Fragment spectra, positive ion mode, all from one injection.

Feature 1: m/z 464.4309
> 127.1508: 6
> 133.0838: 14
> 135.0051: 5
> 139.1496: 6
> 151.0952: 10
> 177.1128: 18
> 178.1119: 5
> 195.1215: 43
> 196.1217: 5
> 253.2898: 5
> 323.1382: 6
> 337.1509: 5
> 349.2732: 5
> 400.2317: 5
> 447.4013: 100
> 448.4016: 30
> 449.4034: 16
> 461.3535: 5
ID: Fragments: 447.4013 C26H55O5+, 195.1215 C8H19O5+. Ion formula C26H58NO5+; adduct and structure open. Likely class: Organooxygen compounds. Eluted at 519 s.

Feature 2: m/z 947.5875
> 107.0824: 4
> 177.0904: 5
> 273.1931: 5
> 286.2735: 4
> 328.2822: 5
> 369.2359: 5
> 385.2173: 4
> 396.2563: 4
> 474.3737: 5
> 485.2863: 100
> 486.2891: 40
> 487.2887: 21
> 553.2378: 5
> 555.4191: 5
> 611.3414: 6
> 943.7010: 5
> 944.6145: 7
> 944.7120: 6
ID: Ion formula C54H84NaO12+; adduct and structure open. Eluted at 483 s.

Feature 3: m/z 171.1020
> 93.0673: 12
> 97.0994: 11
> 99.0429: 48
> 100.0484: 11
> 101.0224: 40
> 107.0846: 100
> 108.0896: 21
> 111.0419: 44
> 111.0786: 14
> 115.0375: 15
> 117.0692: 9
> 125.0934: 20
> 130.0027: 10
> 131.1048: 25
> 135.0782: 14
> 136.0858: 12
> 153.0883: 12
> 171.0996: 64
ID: Ion formula C9H15O3+; adduct and structure open. Eluted at 241 s.

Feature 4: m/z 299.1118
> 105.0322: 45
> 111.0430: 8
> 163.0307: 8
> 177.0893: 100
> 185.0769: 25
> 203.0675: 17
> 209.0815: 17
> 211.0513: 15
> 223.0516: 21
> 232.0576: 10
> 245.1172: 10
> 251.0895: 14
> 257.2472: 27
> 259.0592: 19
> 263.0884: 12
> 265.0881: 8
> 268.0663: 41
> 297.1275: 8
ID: Ion formula C14H19O7+; adduct and structure open. Another ion of the same compound would help confirm this. Eluted at 134 s.

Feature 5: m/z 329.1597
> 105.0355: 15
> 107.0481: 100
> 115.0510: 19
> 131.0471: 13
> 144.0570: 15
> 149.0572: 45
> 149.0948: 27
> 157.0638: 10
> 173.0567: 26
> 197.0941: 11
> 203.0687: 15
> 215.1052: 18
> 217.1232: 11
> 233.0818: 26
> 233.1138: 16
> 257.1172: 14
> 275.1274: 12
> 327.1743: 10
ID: Assigned ions: 173.0567 C11H9O2+, 149.0948 C10H13O+, 149.0572 C9H9O2+, 107.0481 C7H7O+. Likely formula C16H24O7 ([M+H]+, ion C16H25O7+). Eluted at 150 s.
Structure candidates for C16H24O7 [M+H]+, most likely first: 0.47 Rhododendrin, CC(CCc1ccc(O)cc1)OC1OC(CO)C(O)C(O)C1O; 0.10 CC(O)CCc1ccc(OC2OC(CO)C(O)C(O)C2O)cc1; 0.43 something else

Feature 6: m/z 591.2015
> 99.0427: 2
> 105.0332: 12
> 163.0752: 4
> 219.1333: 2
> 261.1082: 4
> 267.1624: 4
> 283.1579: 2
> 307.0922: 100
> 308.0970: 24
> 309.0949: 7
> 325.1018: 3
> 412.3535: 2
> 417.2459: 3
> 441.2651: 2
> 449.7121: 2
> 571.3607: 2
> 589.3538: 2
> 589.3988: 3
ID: Peaks explained: 163.0752 C10H11O2+, 105.0332 C7H5O+. Ion formula C34H32NaO8+; adduct and structure open. Likely class: Benzene and substituted derivatives. Eluted at 347 s.

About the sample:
Organism or sample type: Homo sapiens
Instrument: maXis
Material: skin swab
Project: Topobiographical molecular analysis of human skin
